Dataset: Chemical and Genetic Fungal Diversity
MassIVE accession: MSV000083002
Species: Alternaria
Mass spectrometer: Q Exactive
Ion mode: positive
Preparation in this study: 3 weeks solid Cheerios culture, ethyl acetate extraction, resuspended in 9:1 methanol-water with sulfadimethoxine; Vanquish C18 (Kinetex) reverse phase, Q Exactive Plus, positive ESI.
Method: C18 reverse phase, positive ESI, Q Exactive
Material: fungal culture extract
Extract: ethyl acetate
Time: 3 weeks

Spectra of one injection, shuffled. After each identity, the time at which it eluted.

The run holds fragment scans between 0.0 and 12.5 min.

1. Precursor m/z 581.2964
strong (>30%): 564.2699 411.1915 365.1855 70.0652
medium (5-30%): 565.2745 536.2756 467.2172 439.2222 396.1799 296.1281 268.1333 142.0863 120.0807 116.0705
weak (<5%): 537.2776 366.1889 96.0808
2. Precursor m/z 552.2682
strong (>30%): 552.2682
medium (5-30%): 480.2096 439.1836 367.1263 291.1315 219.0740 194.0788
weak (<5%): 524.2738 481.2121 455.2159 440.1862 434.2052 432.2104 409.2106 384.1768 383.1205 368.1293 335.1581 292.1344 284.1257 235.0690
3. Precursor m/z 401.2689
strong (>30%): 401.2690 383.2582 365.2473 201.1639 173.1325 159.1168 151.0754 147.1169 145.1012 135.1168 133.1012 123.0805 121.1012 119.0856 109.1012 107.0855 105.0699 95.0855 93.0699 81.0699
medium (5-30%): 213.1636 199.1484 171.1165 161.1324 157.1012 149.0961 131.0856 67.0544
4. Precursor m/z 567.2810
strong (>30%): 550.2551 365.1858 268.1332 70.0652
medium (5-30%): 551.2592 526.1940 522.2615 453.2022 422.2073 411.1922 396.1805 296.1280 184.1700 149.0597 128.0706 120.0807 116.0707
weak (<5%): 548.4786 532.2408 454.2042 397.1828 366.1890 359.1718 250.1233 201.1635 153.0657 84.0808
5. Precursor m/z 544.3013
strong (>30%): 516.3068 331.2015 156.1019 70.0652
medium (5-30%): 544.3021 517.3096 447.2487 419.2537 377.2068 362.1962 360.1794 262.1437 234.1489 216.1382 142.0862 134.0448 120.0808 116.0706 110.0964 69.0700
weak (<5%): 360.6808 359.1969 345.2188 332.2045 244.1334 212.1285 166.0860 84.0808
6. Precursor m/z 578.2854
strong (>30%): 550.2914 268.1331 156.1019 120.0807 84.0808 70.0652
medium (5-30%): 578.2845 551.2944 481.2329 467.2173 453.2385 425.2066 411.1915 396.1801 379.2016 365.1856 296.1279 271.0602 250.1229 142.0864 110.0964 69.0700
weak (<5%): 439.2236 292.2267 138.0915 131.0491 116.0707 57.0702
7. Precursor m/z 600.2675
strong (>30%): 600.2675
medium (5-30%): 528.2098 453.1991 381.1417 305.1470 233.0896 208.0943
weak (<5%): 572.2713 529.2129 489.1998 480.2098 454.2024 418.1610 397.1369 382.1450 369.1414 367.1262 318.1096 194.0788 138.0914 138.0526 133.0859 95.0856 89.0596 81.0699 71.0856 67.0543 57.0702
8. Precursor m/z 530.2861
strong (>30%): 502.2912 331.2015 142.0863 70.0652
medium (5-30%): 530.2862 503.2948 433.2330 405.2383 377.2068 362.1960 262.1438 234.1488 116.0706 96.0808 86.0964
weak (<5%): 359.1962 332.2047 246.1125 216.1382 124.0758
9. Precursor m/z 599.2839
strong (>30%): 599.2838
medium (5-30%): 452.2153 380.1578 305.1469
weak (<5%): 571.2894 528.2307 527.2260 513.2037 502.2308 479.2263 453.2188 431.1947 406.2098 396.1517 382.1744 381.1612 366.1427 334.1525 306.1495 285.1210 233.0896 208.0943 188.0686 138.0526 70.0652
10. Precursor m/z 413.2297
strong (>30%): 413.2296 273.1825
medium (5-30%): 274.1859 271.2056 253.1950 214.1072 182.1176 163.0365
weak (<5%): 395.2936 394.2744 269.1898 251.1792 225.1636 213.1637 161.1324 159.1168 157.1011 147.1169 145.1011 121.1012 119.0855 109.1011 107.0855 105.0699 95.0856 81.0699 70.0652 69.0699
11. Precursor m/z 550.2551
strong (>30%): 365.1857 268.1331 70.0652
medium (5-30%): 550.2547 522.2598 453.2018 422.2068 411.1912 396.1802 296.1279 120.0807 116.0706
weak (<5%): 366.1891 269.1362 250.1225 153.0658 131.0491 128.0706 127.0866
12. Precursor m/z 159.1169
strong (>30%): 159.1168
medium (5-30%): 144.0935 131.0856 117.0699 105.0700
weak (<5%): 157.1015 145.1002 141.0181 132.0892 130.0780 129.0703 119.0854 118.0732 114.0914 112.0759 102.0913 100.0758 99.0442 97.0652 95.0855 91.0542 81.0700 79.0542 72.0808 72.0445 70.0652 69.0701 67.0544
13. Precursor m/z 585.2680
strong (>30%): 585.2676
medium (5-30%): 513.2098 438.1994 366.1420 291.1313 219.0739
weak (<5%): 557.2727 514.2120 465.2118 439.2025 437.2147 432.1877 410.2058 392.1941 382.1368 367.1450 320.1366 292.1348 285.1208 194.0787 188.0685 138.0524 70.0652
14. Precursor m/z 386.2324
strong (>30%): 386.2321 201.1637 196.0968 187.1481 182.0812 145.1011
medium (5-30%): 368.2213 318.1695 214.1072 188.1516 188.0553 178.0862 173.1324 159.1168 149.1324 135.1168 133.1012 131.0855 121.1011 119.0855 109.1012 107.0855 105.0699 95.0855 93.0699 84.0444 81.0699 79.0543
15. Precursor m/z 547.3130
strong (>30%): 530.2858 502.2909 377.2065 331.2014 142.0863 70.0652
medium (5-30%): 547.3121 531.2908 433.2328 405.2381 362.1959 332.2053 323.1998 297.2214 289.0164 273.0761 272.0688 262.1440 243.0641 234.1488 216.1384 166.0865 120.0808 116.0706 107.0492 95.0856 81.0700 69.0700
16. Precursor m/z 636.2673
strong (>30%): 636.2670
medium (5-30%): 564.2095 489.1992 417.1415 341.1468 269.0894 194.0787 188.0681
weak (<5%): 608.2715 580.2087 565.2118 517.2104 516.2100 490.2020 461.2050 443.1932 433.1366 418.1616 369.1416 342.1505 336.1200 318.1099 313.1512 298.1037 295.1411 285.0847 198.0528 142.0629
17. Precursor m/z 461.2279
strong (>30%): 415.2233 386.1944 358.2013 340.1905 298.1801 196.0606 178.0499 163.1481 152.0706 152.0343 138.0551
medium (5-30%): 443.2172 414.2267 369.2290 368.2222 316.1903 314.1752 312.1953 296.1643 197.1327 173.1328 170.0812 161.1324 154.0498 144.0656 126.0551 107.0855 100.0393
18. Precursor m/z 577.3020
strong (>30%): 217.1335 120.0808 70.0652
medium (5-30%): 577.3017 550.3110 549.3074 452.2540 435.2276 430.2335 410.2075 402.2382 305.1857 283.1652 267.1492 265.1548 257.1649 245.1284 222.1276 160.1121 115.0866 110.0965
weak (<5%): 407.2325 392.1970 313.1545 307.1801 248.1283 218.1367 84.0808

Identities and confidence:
1 (581.2964): C31H41N4O7+; most likely C31H37N3O7 as [M+NH4]+. No structure assigned. Likely class: Peptidomimetics. Confidence 1.00. tR 6.21 min.
Ranked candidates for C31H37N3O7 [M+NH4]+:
CC1NC(=O)C(C(C)C)OC(=O)C(Cc2ccccc2)NC(=O)C(Cc2ccccc2)OC(=O)C2CCCN2C1=O (in silico): 0.18
not listed: 0.82
Peak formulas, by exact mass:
70.0652 = C4H8N+
116.0705 = C5H10NO2+
120.0807 = C8H10N+
142.0863 = C7H12NO2+
268.1333 = C17H18NO2+
296.1281 = C18H18NO3+
365.1855 = C22H25N2O3+
396.1799 = C23H26NO5+
411.1915 = C23H27N2O5+
439.2222 = C25H31N2O5+
467.2172 = C26H31N2O6+
536.2756 = C30H38N3O6+ loss of CH3NO
564.2699 = C31H38N3O7+ loss of NH3
2 (552.2682): C28H39N3NaO7+; most likely C28H39N3O7 as [M+Na]+. No structure assigned. Confidence 0.99. tR 6.40 min.
Peak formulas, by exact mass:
194.0788 = C8H13NNaO3+
219.0740 = C9H12N2NaO3+
235.0690 = C9H12N2NaO4+
284.1257 = C15H19NNaO3+
291.1315 = C13H20N2NaO4+
335.1581 = C15H24N2NaO5+
367.1263 = C18H20N2NaO5+
383.1205 = C18H20N2NaO6+
384.1768 = C17H26N3O7+
409.2106 = C22H30N2NaO4+
432.2104 = C20H31N3NaO6+
434.2052 = C23H29N3NaO4+
439.1836 = C22H28N2NaO6+
455.2159 = C23H32N2NaO6+ loss of C5H7NO
480.2096 = C24H31N3NaO6+ loss of C4H8O
524.2738 = C27H39N3NaO6+ loss of CO
552.2682 = C28H39N3NaO7+ (precursor)
3 (401.2689): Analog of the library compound (COC(=O)C1(C)CCC2(C)CCC3(C)C(=C2C1)CC(=O)C1C2(C)CCC(O)C(C)(C)C2CCC13C); mass difference -84.0939, -C6H12. Likely C25H36O4, observed as [M+H]+. The scaffold is a hypothesis. tR 6.13 min.
Peak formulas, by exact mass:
67.0544 = C5H7+
81.0699 = C6H9+
93.0699 = C7H9+
95.0855 = C7H11+
105.0699 = C8H9+
107.0855 = C8H11+
109.1012 = C8H13+
119.0856 = C9H11+
121.1012 = C9H13+
123.0805 = C8H11O+
131.0856 = C10H11+
133.1012 = C10H13+
135.1168 = C10H15+
145.1012 = C11H13+
147.1169 = C11H15+
149.0961 = C10H13O+
151.0754 = C9H11O2+
157.1012 = C12H13+
159.1168 = C12H15+
161.1324 = C12H17+
171.1165 = C13H15+
173.1325 = C13H17+
199.1484 = C15H19+
213.1636 = C16H21+
401.2690 = C25H37O4+ (precursor)
4 (567.2810): C30H39N4O7+; most likely C30H35N3O7 as [M+NH4]+. No structure assigned. Likely class: Peptidomimetics. Confidence 0.99. tR 5.97 min.
Ranked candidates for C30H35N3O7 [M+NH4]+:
CC(C)C1OC(=O)C(Cc2ccccc2)NC(=O)C(Cc2ccccc2)OC(=O)C2CCCN2C(=O)CNC1=O (in silico): 0.20
not listed: 0.80
Peak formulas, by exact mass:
70.0652 = C4H8N+
116.0707 = C5H10NO2+
120.0807 = C8H10N+
128.0706 = C6H10NO2+
149.0597 = C9H9O2+
184.1700 = C11H22NO+
201.1635 = C15H21+
250.1233 = C17H16NO+
268.1332 = C17H18NO2+
296.1280 = C18H18NO3+
365.1858 = C22H25N2O3+
396.1805 = C23H26NO5+
411.1922 = C23H27N2O5+
422.2073 = C24H28N3O4+
453.2022 = C25H29N2O6+
522.2615 = C29H36N3O6+ loss of CH3NO
550.2551 = C30H36N3O7+ loss of NH3
5 (544.3013): C29H42N3O7+; most likely C29H41N3O7 as [M+H]+. No structure assigned. Likely class: Peptidomimetics. tR 6.38 min.
Peak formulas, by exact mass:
69.0700 = C5H9+
70.0652 = C4H8N+
110.0964 = C7H12N+
116.0706 = C5H10NO2+
120.0808 = C8H10N+
134.0448 = C4H8NO4+
142.0862 = C7H12NO2+
156.1019 = C8H14NO2+
216.1382 = C14H18NO+
234.1489 = C14H20NO2+
262.1437 = C15H20NO3+
331.2015 = C19H27N2O3+
359.1969 = C20H27N2O4+
360.1794 = C20H26NO5+
362.1962 = C20H28NO5+
377.2068 = C20H29N2O5+
419.2537 = C23H35N2O5+
447.2487 = C24H35N2O6+ loss of C5H7NO
516.3068 = C28H42N3O6+ loss of CO
544.3021 = C29H42N3O7+ (precursor)
6 (578.2854): C32H40N3O7+; most likely C32H39N3O7 as [M+H]+. No structure assigned. tR 6.71 min.
Peak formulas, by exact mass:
57.0702 = C4H9+
69.0700 = C5H9+
70.0652 = C4H8N+
84.0808 = C5H10N+
110.0964 = C7H12N+
116.0707 = C5H10NO2+
120.0807 = C8H10N+
131.0491 = C9H7O+
138.0915 = C8H12NO+
142.0864 = C7H12NO2+
156.1019 = C8H14NO2+
250.1229 = C17H16NO+
268.1331 = C17H18NO2+
271.0602 = C15H11O5+
296.1279 = C18H18NO3+
365.1856 = C22H25N2O3+
379.2016 = C23H27N2O3+
396.1801 = C23H26NO5+
411.1915 = C23H27N2O5+
425.2066 = C24H29N2O5+
453.2385 = C26H33N2O5+
467.2173 = C26H31N2O6+
481.2329 = C27H33N2O6+ loss of C5H7NO
550.2914 = C31H40N3O6+ loss of CO
578.2845 = C32H40N3O7+ (precursor)
7 (600.2675): C32H39N3NaO7+; most likely C32H39N3O7 as [M+Na]+. No structure assigned. Likely class: Peptidomimetics. tR 6.72 min.
Peak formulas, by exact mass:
57.0702 = C4H9+
67.0543 = C5H7+
71.0856 = C5H11+
81.0699 = C6H9+
95.0856 = C7H11+
138.0526 = C5H9NNaO2+
138.0914 = C8H12NO+
194.0788 = C8H13NNaO3+
208.0943 = C9H15NNaO3+
233.0896 = C10H14N2NaO3+
305.1470 = C14H22N2NaO4+
318.1096 = C18H17NNaO3+
367.1262 = C18H20N2NaO5+
369.1414 = C18H22N2NaO5+
381.1417 = C19H22N2NaO5+
397.1369 = C19H22N2NaO6+
418.1610 = C20H24N3O7+
453.1991 = C23H30N2NaO6+
480.2098 = C24H31N3NaO6+
489.1998 = C26H30N2NaO6+
528.2098 = C28H31N3NaO6+ loss of C4H8O
572.2713 = C31H39N3NaO6+ loss of CO
600.2675 = C32H39N3NaO7+ (precursor)
8 (530.2861): C28H40N3O7+; most likely C28H39N3O7 as [M+H]+. No structure assigned. Likely class: Peptidomimetics. tR 6.24 min.
Peak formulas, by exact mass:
70.0652 = C4H8N+
86.0964 = C5H12N+
96.0808 = C6H10N+
116.0706 = C5H10NO2+
124.0758 = C7H10NO+
142.0863 = C7H12NO2+
234.1488 = C14H20NO2+
246.1125 = C14H16NO3+
262.1438 = C15H20NO3+
331.2015 = C19H27N2O3+
359.1962 = C20H27N2O4+
362.1960 = C20H28NO5+
377.2068 = C20H29N2O5+
405.2383 = C22H33N2O5+
433.2330 = C23H33N2O6+ loss of C5H7NO
502.2912 = C27H40N3O6+ loss of CO
530.2862 = C28H40N3O7+ (precursor)
9 (599.2839): C32H40N4NaO6+; most likely C32H40N4O6 as [M+Na]+. No structure assigned. This ion alone may not settle the call. Confidence 0.93. tR 5.98 min.
Peak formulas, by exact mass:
70.0652 = C4H8N+
138.0526 = C5H9NNaO2+
188.0686 = C9H11NNaO2+
208.0943 = C9H15NNaO3+
233.0896 = C10H14N2NaO3+
285.1210 = C14H18N2NaO3+
305.1469 = C14H22N2NaO4+
334.1525 = C18H21N3NaO2+
366.1427 = C18H21N3NaO4+
380.1578 = C19H23N3NaO4+
382.1744 = C19H25N3NaO4+
396.1517 = C19H23N3NaO5+
406.2098 = C22H29N3NaO3+
431.1947 = C24H28N2NaO4+
452.2153 = C23H31N3NaO5+
479.2263 = C24H32N4NaO5+
502.2308 = C27H33N3NaO5+ loss of C5H7NO
527.2260 = C28H32N4NaO5+ loss of C4H8O
571.2894 = C31H40N4NaO5+ loss of CO
599.2838 = C32H40N4NaO6+ (precursor)
10 (413.2297): C23H34NaO5+; most likely C23H34O5 as [M+Na]+. No structure assigned. Confidence 0.93. tR 6.57 min.
Peak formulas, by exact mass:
69.0699 = C5H9+
95.0856 = C7H11+
107.0855 = C8H11+
109.1011 = C8H13+
119.0855 = C9H11+
121.1012 = C9H13+
145.1011 = C11H13+
147.1169 = C11H15+
157.1011 = C12H13+
159.1168 = C12H15+
161.1324 = C12H17+
163.0365 = C7H8NaO3+
213.1637 = C16H21+
251.1792 = C19H23+
253.1950 = C19H25+
269.1898 = C19H25O+
271.2056 = C19H27O+
273.1825 = C16H26NaO2+
413.2296 = C23H34NaO5+ (precursor)
11 (550.2551): C30H36N3O7+; most likely C30H35N3O7 as [M+H]+. No structure assigned. tR 5.99 min.
Ranked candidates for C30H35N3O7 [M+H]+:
CC(C)C1OC(=O)C(Cc2ccccc2)NC(=O)C(Cc2ccccc2)OC(=O)C2CCCN2C(=O)CNC1=O (in silico): 0.16
not listed: 0.84
Peak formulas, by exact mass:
70.0652 = C4H8N+
116.0706 = C5H10NO2+
120.0807 = C8H10N+
128.0706 = C6H10NO2+
153.0658 = C7H9N2O2+
268.1331 = C17H18NO2+
296.1279 = C18H18NO3+
365.1857 = C22H25N2O3+
396.1802 = C23H26NO5+
411.1912 = C23H27N2O5+
422.2068 = C24H28N3O4+
453.2018 = C25H29N2O6+ loss of C5H7NO
522.2598 = C29H36N3O6+ loss of CO
550.2547 = C30H36N3O7+ (precursor)
12 (159.1169): Composition C12H15+; not identified further. tR 7.32 min.
Peak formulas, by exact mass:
67.0544 = C5H7+ loss of C7H8
69.0701 = C5H9+ loss of C7H6
79.0542 = C6H7+ loss of C6H8
81.0700 = C6H9+ loss of C6H6
91.0542 = C7H7+ loss of C5H8
95.0855 = C7H11+ loss of C5H4
105.0700 = C8H9+ loss of C4H6
117.0699 = C9H9+ loss of C3H6
119.0854 = C9H11+ loss of C3H4
129.0703 = C10H9+ loss of C2H6
131.0856 = C10H11+ loss of C2H4
144.0935 = C11H12+•
159.1168 = C12H15+ (precursor)
13 (585.2680): C31H38N4NaO6+; most likely C31H38N4O6 as [M+Na]+. No structure assigned. Confidence 0.98. tR 5.92 min.
Peak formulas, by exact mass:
70.0652 = C4H8N+
138.0524 = C5H9NNaO2+
188.0685 = C9H11NNaO2+
194.0787 = C8H13NNaO3+
219.0739 = C9H12N2NaO3+
285.1208 = C14H18N2NaO3+
291.1313 = C13H20N2NaO4+
320.1366 = C17H19N3NaO2+
366.1420 = C18H21N3NaO4+
382.1368 = C18H21N3NaO5+
392.1941 = C21H27N3NaO3+
410.2058 = C21H29N3NaO4+
438.1994 = C22H29N3NaO5+
513.2098 = C27H30N4NaO5+ loss of C4H8O
557.2727 = C30H38N4NaO5+ loss of CO
585.2676 = C31H38N4NaO6+ (precursor)
14 (386.2324): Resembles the [M+H]+ spectrum of Altersetin (CC=CC=CC1C=CC2CC(C)CCC2C1(C)C(O)=C1C(=O)C(C(C)O)N=C1O, m/z 400.2482); the precursor differs by -CH2. Formula C23H31NO4, [M+H]+. The scaffold is a hypothesis. tR 7.07 min.
Peak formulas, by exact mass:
79.0543 = C6H7+
81.0699 = C6H9+
84.0444 = C4H6NO+
93.0699 = C7H9+
95.0855 = C7H11+
105.0699 = C8H9+
107.0855 = C8H11+
109.1012 = C8H13+
119.0855 = C9H11+
121.1011 = C9H13+
131.0855 = C10H11+
133.1012 = C10H13+
145.1011 = C11H13+
149.1324 = C11H17+
159.1168 = C12H15+
173.1324 = C13H17+
178.0862 = C10H12NO2+
182.0812 = C9H12NO3+
187.1481 = C14H19+
196.0968 = C10H14NO3+
201.1637 = C15H21+
318.1695 = C18H24NO4+ loss of C5H8
368.2213 = C23H30NO3+ loss of H2O
386.2321 = C23H32NO4+ (precursor)
15 (547.3130): C28H43N4O7+; most likely C28H39N3O7 as [M+NH4]+. No structure assigned. tR 6.08 min.
Peak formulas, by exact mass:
69.0700 = C5H9+
70.0652 = C4H8N+
81.0700 = C6H9+
95.0856 = C7H11+
107.0492 = C7H7O+
116.0706 = C5H10NO2+
120.0808 = C8H10N+
142.0863 = C7H12NO2+
166.0865 = C9H12NO2+
216.1384 = C14H18NO+
234.1488 = C14H20NO2+
262.1440 = C15H20NO3+
273.0761 = C15H13O5+
297.2214 = C21H29O+
323.1998 = C22H27O2+
331.2014 = C19H27N2O3+
362.1959 = C20H28NO5+
377.2065 = C20H29N2O5+
405.2381 = C22H33N2O5+
433.2328 = C23H33N2O6+
502.2909 = C27H40N3O6+ loss of CH3NO
530.2858 = C28H40N3O7+ loss of NH3
547.3121 = C28H43N4O7+ (precursor)
16 (636.2673): C35H39N3NaO7+; most likely C35H39N3O7 as [M+Na]+. No structure assigned. This ion alone may not settle the call. Confidence 0.93. tR 6.63 min.
Peak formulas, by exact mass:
142.0629 = C8H9NNa+
188.0681 = C9H11NNaO2+
194.0787 = C8H13NNaO3+
198.0528 = C10H9NNaO2+
269.0894 = C13H14N2NaO3+
285.0847 = C13H14N2NaO4+
295.1411 = C16H20N2NaO2+
298.1037 = C12H16N3O6+
318.1099 = C18H17NNaO3+
341.1468 = C17H22N2NaO4+
369.1416 = C18H22N2NaO5+
417.1415 = C22H22N2NaO5+
433.1366 = C22H22N2NaO6+
443.1932 = C25H28N2NaO4+
461.2050 = C25H30N2NaO5+
489.1992 = C26H30N2NaO6+
516.2100 = C27H31N3NaO6+
564.2095 = C31H31N3NaO6+ loss of C4H8O
608.2715 = C34H39N3NaO6+ loss of CO
636.2670 = C35H39N3NaO7+ (precursor)
17 (461.2279): Ion formula probably C24H33N2O7+. Confidence 0.62. tR 6.16 min.
Peak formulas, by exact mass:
100.0393 = C4H6NO2+
107.0855 = C8H11+
126.0551 = C6H8NO2+
138.0551 = C7H8NO2+
144.0656 = C6H10NO3+
152.0343 = C7H6NO3+
152.0706 = C8H10NO2+
154.0498 = C7H8NO3+
161.1324 = C12H17+
163.1481 = C12H19+
170.0812 = C8H12NO3+
173.1328 = C13H17+
178.0499 = C9H8NO3+
196.0606 = C9H10NO4+
197.1327 = C15H17+
296.1643 = C19H22NO2+
298.1801 = C19H24NO2+
312.1953 = C20H26NO2+
314.1752 = C19H24NO3+
316.1903 = C19H26NO3+
340.1905 = C21H26NO3+
358.2013 = C21H28NO4+
368.2222 = C23H30NO3+ loss of CH3NO4
369.2290 = C23H31NO3+•
415.2233 = C23H31N2O5+ loss of CH2O2
443.2172 = C24H31N2O6+ loss of H2O
18 (577.3020): C32H41N4O6+; most likely C32H40N4O6 as [M+H]+. No structure assigned. tR 5.98 min.
Peak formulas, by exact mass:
70.0652 = C4H8N+
84.0808 = C5H10N+
110.0965 = C7H12N+
115.0866 = C5H11N2O+
120.0808 = C8H10N+
160.1121 = C11H14N+
217.1335 = C13H17N2O+
222.1276 = C16H16N+
245.1284 = C14H17N2O2+
248.1283 = C14H18NO3+
257.1649 = C16H21N2O+
265.1548 = C14H21N2O3+
267.1492 = C17H19N2O+
283.1652 = C14H23N2O4+
305.1857 = C17H25N2O3+
313.1545 = C18H21N2O3+
402.2382 = C22H32N3O4+
407.2325 = C25H31N2O3+
410.2075 = C23H28N3O4+
430.2335 = C23H32N3O5+
435.2276 = C26H31N2O4+
452.2540 = C26H34N3O4+
549.3074 = C31H41N4O5+ loss of CO
577.3017 = C32H41N4O6+ (precursor)
